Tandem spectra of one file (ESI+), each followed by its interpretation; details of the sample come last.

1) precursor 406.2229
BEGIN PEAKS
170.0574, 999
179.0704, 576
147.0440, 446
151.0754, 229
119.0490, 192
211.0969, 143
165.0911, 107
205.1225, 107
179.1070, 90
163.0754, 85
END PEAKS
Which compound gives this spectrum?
C22H32NO6+; most likely C22H28O6 as [M+NH4]+. No structure assigned. tR 8.3 min.
Fragment ions: 119.0490 C8H7O+ | 147.0440 C9H7O2+ | 151.0754 C9H11O2+ | 163.0754 C10H11O2+ | 165.0911 C10H13O2+ | 170.0574 C8H10O4+• | 179.0704 C10H11O3+ | 179.1070 C11H15O2+ | 205.1225 C13H17O2+ | 211.0969 C11H15O4+

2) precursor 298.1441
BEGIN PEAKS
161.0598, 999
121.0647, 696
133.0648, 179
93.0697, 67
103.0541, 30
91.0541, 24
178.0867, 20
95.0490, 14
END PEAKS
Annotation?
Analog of n-trans-caffeoyltyramine (O=C(C=Cc1ccc(O)c(O)c1)NCCc1ccc(O)cc1); mass difference -1.9793, +CH2 -O. Likely C18H19NO3, observed as [M+H]+. The formula is firmer than the structure. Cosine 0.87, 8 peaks. tR 7.6 min.
Fragment ions: 91.0541 C7H7+ | 93.0697 C7H9+ | 95.0490 C6H7O+ | 103.0541 C8H7+ | 121.0647 C8H9O+ | 133.0648 C9H9O+ | 161.0598 C10H9O2+ | 178.0867 C10H12NO2+

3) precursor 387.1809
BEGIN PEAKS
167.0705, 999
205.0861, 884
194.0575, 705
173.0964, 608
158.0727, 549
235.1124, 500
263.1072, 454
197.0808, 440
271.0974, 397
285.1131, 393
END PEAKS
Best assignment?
Composition C22H27O6+; not identified further. tR 7.5 min.
Fragment ions: 158.0727 C11H10O+• | 167.0705 C9H11O3+ | 173.0964 C12H13O+ | 194.0575 C10H10O4+• | 197.0808 C10H13O4+ | 205.0861 C12H13O3+ | 235.1124 C17H15O+

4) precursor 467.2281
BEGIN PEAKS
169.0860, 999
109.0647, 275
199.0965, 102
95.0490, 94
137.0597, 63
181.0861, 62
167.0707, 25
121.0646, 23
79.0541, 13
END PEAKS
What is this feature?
Precursor ion composition C24H35O9+; no structure assigned. tR 7.7 min.
Fragment ions: 95.0490 C6H7O+ | 109.0647 C7H9O+ | 137.0597 C8H9O2+ | 169.0860 C9H13O3+ | 181.0861 C10H13O3+ | 199.0965 C10H15O4+

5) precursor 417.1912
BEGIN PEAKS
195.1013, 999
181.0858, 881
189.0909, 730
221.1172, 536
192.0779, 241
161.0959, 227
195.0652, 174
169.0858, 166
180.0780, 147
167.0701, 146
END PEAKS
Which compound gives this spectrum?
C23H29O7+; most likely C23H28O7 as [M+H]+. No structure assigned. tR 7.9 min.
Fragment ions: 161.0959 C11H13O+ | 167.0701 C9H11O3+ | 169.0858 C9H13O3+ | 180.0780 C10H12O3+• | 181.0858 C10H13O3+ | 189.0909 C12H13O2+ | 192.0779 C11H12O3+• | 195.0652 C10H11O4+ | 195.1013 C11H15O3+ | 221.1172 C13H17O3+

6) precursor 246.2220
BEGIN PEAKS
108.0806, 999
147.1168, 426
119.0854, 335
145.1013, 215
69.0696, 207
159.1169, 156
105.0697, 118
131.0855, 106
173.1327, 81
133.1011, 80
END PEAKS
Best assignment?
Composition C17H28N+; not identified further. tR 7.8 min.
Fragment ions: 69.0696 C5H9+ | 105.0697 C8H9+ | 108.0806 C7H10N+ | 119.0854 C9H11+ | 131.0855 C10H11+ | 133.1011 C10H13+ | 145.1013 C11H13+ | 147.1168 C11H15+ | 159.1169 C12H15+ | 173.1327 C13H17+

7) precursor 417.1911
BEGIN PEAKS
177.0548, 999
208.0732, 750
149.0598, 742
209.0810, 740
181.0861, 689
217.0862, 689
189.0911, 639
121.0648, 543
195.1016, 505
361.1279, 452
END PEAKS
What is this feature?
C23H29O7+; most likely C23H28O7 as [M+H]+. No structure assigned. tR 8.6 min.
Fragment ions: 121.0648 C8H9O+ | 149.0598 C9H9O2+ | 177.0548 C10H9O3+ | 181.0861 C10H13O3+ | 189.0911 C12H13O2+ | 195.1016 C11H15O3+ | 208.0732 C11H12O4+• | 209.0810 C11H13O4+ | 217.0862 C13H13O3+ | 361.1279 C19H21O7+

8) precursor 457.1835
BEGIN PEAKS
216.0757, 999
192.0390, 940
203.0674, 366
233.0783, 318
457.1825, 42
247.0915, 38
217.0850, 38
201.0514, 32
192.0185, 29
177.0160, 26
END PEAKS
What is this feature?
C23H30NaO8+; most likely C23H30O8 as [M+Na]+. No structure assigned. tR 7.9 min.
Possible structures for C23H30O8 [M+Na]+ (probability): C=CCc1cc(OC)c(OC(c2cc(OC)c(OC)c(OC)c2)C(O)CO)c(OC)c1, p=22% | C=CCc1cc(OC)c(OC(C)C(O)c2cc(OC)c(OC)c(OC)c2O)c(OC)c1 (in silico), p=11% | C=CCc1cc(OC)c(OC(CO)C(O)c2cc(OC)c(OC)c(OC)c2)c(OC)c1, p=5% | other, p=62%
Fragment ions: 192.0390 C8H9NaO4+• | 203.0674 C10H12NaO3+ | 216.0757 C11H13NaO3+• | 233.0783 C11H14NaO4+ | 457.1825 C23H30NaO8+ precursor

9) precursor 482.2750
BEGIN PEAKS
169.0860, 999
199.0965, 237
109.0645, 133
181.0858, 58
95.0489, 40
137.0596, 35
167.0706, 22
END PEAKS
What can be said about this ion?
Best ion formula, uncertain: C25H40NO8+. tR 7.7 min.
Fragment ions: 109.0645 C7H9O+ | 169.0860 C9H13O3+ | 181.0858 C10H13O3+ | 199.0965 C10H15O4+

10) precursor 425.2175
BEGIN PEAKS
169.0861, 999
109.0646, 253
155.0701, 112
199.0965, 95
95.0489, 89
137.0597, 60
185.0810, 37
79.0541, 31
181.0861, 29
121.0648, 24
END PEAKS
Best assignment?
C22H33O8+ fits the precursor and fragments; [M+H]+ of C22H32O8. Structure not assigned. tR 7.4 min.
Fragment ions: 95.0489 C6H7O+ | 109.0646 C7H9O+ | 137.0597 C8H9O2+ | 155.0701 C8H11O3+ | 169.0861 C9H13O3+ | 199.0965 C10H15O4+

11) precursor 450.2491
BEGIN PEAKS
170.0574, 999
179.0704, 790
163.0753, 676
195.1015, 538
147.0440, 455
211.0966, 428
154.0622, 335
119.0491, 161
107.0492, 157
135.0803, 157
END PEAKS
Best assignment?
C24H36NO7+; most likely C24H32O7 as [M+NH4]+. No structure assigned. tR 8.6 min.
Fragment ions: 107.0492 C7H7O+ | 119.0491 C8H7O+ | 135.0803 C9H11O+ | 147.0440 C9H7O2+ | 154.0622 C8H10O3+• | 163.0753 C10H11O2+ | 170.0574 C8H10O4+• | 179.0704 C10H11O3+ | 195.1015 C11H15O3+ | 211.0966 C11H15O4+

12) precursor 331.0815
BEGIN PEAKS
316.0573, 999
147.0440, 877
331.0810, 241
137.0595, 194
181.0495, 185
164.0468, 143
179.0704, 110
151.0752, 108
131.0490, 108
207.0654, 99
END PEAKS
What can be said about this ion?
Composition C17H15O7+; not identified further. tR 7.7 min.
Fragment ions: 131.0490 C9H7O+ | 137.0595 C8H9O2+ | 147.0440 C9H7O2+ | 151.0752 C9H11O2+ | 164.0468 C9H8O3+• | 179.0704 C10H11O3+ | 181.0495 C9H9O4+ | 207.0654 C11H11O4+ | 316.0573 C16H12O7+• | 331.0810 C17H15O7+ precursor

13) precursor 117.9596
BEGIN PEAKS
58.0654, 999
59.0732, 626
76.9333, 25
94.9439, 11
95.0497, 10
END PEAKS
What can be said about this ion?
No confident match or formula. tR 7.8 min.

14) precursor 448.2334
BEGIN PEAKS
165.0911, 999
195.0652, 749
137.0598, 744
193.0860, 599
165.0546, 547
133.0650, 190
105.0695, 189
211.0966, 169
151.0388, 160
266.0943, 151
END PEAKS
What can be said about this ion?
C24H34NO7+; most likely C24H30O7 as [M+NH4]+. No structure assigned. tR 7.8 min.
Possible structures for C24H30O7 [M+NH4]+ (probability): C=CCc1ccc(OC)c(OC(C)C(OC(C)=O)c2ccc(OC)c(OC)c2)c1OC, p=7% | C=CCc1cc(OC)c(OC(C)C(OC(C)=O)c2ccc(OC)c(OC)c2)c(OC)c1, p=5% | Piperkadsin b, C=CCC1(C(C)C(OC(C)=O)c2ccc(OC)c(OC)c2)C=C(OC)C(OC)=CC1=O, p=3% | other, p=85%
Fragment ions: 105.0695 C8H9+ | 133.0650 C9H9O+ | 137.0598 C8H9O2+ | 151.0388 C8H7O3+ | 165.0546 C9H9O3+ | 165.0911 C10H13O2+ | 193.0860 C11H13O3+ | 195.0652 C10H11O4+ | 211.0966 C11H15O4+

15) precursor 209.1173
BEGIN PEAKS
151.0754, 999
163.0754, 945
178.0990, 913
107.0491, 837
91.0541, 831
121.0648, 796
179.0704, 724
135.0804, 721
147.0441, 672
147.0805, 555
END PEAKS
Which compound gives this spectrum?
Composition C12H17O3+; not identified further. tR 8.4 min.
Fragment ions: 91.0541 C7H7+ | 107.0491 C7H7O+ | 121.0648 C8H9O+ | 135.0804 C9H11O+ | 147.0441 C9H7O2+ | 147.0805 C10H11O+ | 151.0754 C9H11O2+ | 163.0754 C10H11O2+ | 178.0990 C11H14O2+• | 179.0704 C10H11O3+

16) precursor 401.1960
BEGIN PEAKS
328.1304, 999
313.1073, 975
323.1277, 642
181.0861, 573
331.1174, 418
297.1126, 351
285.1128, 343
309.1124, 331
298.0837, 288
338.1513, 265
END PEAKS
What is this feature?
Composition C23H29O6+; not identified further. tR 8.4 min.
Fragment ions: 181.0861 C10H13O3+ | 285.1128 C17H17O4+ | 297.1126 C18H17O4+ | 298.0837 C17H14O5+• | 313.1073 C18H17O5+ | 323.1277 C20H19O4+ | 328.1304 C19H20O5+• | 331.1174 C18H19O6+ | 338.1513 C21H22O4+•

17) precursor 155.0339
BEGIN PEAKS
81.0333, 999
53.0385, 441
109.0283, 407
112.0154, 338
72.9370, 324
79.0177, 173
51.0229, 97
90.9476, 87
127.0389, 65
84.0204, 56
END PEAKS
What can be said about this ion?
Composition C7H7O4+; not identified further. tR 8.4 min.
Fragment ions: 51.0229 C4H3+ | 53.0385 C4H5+ | 79.0177 C5H3O+ | 81.0333 C5H5O+ | 109.0283 C6H5O2+ | 112.0154 C5H4O3+• | 127.0389 C6H7O3+

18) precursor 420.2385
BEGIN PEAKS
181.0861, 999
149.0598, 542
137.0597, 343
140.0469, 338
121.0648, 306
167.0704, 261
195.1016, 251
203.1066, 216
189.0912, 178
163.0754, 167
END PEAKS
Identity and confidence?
Composition C23H34NO6+; not identified further. tR 7.6 min.
Fragment ions: 121.0648 C8H9O+ | 137.0597 C8H9O2+ | 140.0469 C7H8O3+• | 149.0598 C9H9O2+ | 163.0754 C10H11O2+ | 167.0704 C9H11O3+ | 181.0861 C10H13O3+ | 189.0912 C12H13O2+ | 195.1016 C11H15O3+ | 203.1066 C13H15O2+

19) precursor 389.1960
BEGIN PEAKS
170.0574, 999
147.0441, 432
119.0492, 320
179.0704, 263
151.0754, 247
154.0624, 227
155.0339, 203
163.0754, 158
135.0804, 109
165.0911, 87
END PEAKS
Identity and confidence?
Composition C22H29O6+; not identified further. tR 8.2 min.
Fragment ions: 119.0492 C8H7O+ | 135.0804 C9H11O+ | 147.0441 C9H7O2+ | 151.0754 C9H11O2+ | 154.0624 C8H10O3+• | 155.0339 C7H7O4+ | 163.0754 C10H11O2+ | 165.0911 C10H13O2+ | 170.0574 C8H10O4+• | 179.0704 C10H11O3+

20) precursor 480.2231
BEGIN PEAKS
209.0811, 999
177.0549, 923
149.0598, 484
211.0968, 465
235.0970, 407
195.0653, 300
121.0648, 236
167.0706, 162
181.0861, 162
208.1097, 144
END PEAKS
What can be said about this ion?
C24H34NO9+; most likely C24H30O9 as [M+NH4]+. No structure assigned. tR 8.5 min.
Fragment ions: 121.0648 C8H9O+ | 149.0598 C9H9O2+ | 167.0706 C9H11O3+ | 177.0549 C10H9O3+ | 181.0861 C10H13O3+ | 195.0653 C10H11O4+ | 208.1097 C12H16O3+• | 209.0811 C11H13O4+ | 211.0968 C11H15O4+ | 235.0970 C13H15O4+

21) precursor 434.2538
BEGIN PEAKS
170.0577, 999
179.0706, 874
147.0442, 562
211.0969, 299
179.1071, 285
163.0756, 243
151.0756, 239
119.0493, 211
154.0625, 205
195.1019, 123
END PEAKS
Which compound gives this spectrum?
Composition C24H36NO6+; not identified further. tR 8.2 min.
Fragment ions: 119.0493 C8H7O+ | 147.0442 C9H7O2+ | 151.0756 C9H11O2+ | 154.0625 C8H10O3+• | 163.0756 C10H11O2+ | 170.0577 C8H10O4+• | 179.0706 C10H11O3+ | 179.1071 C11H15O2+ | 195.1019 C11H15O3+ | 211.0969 C11H15O4+

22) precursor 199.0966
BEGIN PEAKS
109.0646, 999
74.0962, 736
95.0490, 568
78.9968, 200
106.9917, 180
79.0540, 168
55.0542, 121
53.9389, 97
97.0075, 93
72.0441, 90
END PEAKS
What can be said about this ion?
Composition C10H15O4+; not identified further. tR 7.7 min.
Fragment ions: 55.0542 C4H7+ | 79.0540 C6H7+ | 95.0490 C6H7O+ | 109.0646 C7H9O+

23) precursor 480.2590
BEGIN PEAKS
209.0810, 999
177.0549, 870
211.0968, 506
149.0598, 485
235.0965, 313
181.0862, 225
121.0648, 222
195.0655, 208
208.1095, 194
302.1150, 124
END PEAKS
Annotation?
C25H38NO8+; most likely C25H34O8 as [M+NH4]+. No structure assigned. tR 8.6 min.
Fragment ions: 121.0648 C8H9O+ | 149.0598 C9H9O2+ | 177.0549 C10H9O3+ | 181.0862 C10H13O3+ | 195.0655 C10H11O4+ | 208.1095 C12H16O3+• | 209.0810 C11H13O4+ | 211.0968 C11H15O4+ | 235.0965 C13H15O4+ | 302.1150 C17H18O5+•

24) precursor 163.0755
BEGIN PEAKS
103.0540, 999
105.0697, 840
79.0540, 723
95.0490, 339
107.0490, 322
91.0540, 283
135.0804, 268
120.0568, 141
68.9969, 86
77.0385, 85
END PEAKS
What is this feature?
Composition C10H11O2+; not identified further. May be an in-source fragment. tR 8.3 min.
Fragment ions: 68.9969 C3HO2+ | 77.0385 C6H5+ | 79.0540 C6H7+ | 91.0540 C7H7+ | 95.0490 C6H7O+ | 103.0540 C8H7+ | 105.0697 C8H9+ | 107.0490 C7H7O+ | 120.0568 C8H8O+• | 135.0804 C9H11O+

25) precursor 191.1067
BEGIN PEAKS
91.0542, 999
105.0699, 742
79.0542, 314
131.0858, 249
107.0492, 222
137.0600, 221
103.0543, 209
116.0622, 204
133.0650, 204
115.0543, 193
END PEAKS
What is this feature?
Composition C12H15O2+; not identified further. tR 8.4 min.
Fragment ions: 79.0542 C6H7+ | 91.0542 C7H7+ | 103.0543 C8H7+ | 105.0699 C8H9+ | 107.0492 C7H7O+ | 115.0543 C9H7+ | 116.0622 C9H8+• | 131.0858 C10H11+ | 133.0650 C9H9O+ | 137.0600 C8H9O2+

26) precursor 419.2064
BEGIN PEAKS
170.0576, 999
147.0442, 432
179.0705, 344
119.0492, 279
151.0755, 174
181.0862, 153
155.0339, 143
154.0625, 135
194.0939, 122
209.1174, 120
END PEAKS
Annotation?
C23H31O7+; most likely C23H30O7 as [M+H]+. No structure assigned. tR 8.4 min.
Fragment ions: 119.0492 C8H7O+ | 147.0442 C9H7O2+ | 151.0755 C9H11O2+ | 154.0625 C8H10O3+• | 155.0339 C7H7O4+ | 170.0576 C8H10O4+• | 179.0705 C10H11O3+ | 181.0862 C10H13O3+ | 194.0939 C11H14O3+• | 209.1174 C12H17O3+

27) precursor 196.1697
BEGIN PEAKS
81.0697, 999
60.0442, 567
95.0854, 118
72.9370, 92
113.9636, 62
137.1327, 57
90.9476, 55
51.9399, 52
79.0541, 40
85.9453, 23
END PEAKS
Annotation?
C12H22NO+; most likely C12H21NO as [M+H]+. No structure assigned. tR 8.6 min.
Possible structures for C12H21NO [M+H]+ (probability): N-(2,3,3-trimethyl-2-bicyclo[2.2.1]heptanyl)acetamide, CC(=O)NC1(C)C2CCC(C2)C1(C)C, p=33% | N-[2-(4-methylcyclohex-3-en-1-yl)propan-2-yl]acetamide, CC(=O)NC(C)(C)C1CC=C(C)CC1, p=7% | N-(1,3,3-trimethyl-2-bicyclo[2.2.1]heptanyl)acetamide, CC(=O)NC1C2(C)CCC(C2)C1(C)C, p=5% | N-(1,7,7-trimethyl-2-bicyclo[2.2.1]heptanyl)acetamide, CC(=O)NC1CC2CCC1(C)C2(C)C, p=5% | CC(=O)NC12CCC(C1)C(C)(C)C2C, p=4% | other, p=46%
Fragment ions: 60.0442 C2H6NO+ | 81.0697 C6H9+ | 95.0854 C7H11+ | 137.1327 C10H17+

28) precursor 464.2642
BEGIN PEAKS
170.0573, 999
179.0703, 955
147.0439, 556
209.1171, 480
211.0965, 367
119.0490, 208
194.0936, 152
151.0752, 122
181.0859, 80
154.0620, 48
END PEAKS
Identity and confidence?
C25H38NO7+; most likely C25H34O7 as [M+NH4]+. No structure assigned. tR 8.1 min.
Fragment ions: 119.0490 C8H7O+ | 147.0439 C9H7O2+ | 151.0752 C9H11O2+ | 170.0573 C8H10O4+• | 179.0703 C10H11O3+ | 181.0859 C10H13O3+ | 194.0936 C11H14O3+• | 209.1171 C12H17O3+ | 211.0965 C11H15O4+

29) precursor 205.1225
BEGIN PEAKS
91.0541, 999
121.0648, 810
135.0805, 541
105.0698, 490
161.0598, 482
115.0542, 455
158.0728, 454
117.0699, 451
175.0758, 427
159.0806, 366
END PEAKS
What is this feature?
Composition C13H17O2+; not identified further. tR 8.4 min.
Fragment ions: 91.0541 C7H7+ | 105.0698 C8H9+ | 115.0542 C9H7+ | 117.0699 C9H9+ | 121.0648 C8H9O+ | 135.0805 C9H11O+ | 158.0728 C11H10O+• | 159.0806 C11H11O+ | 161.0598 C10H9O2+ | 175.0758 C11H11O2+

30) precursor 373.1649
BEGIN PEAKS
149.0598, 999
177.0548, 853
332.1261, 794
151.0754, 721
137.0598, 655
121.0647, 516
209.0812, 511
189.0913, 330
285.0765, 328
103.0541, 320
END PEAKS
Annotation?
Composition C21H25O6+; not identified further. tR 7.6 min.
Fragment ions: 103.0541 C8H7+ | 121.0647 C8H9O+ | 137.0598 C8H9O2+ | 149.0598 C9H9O2+ | 151.0754 C9H11O2+ | 177.0548 C10H9O3+ | 189.0913 C12H13O2+ | 209.0812 C11H13O4+ | 285.0765 C16H13O5+ | 332.1261 C18H20O6+•

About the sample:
Species: Piper
Mass spectrometer: Orbitrap ID-X
Preparation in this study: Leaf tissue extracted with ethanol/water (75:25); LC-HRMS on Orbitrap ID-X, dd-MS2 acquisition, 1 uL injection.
Material: leaf
Extract: ethanol/water 75:25
Method: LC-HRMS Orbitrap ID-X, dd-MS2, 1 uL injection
Project: Piper Plants LC-HRMS Screening
Tags: Piper, Plants, DDA Acquisition, Alkaloids
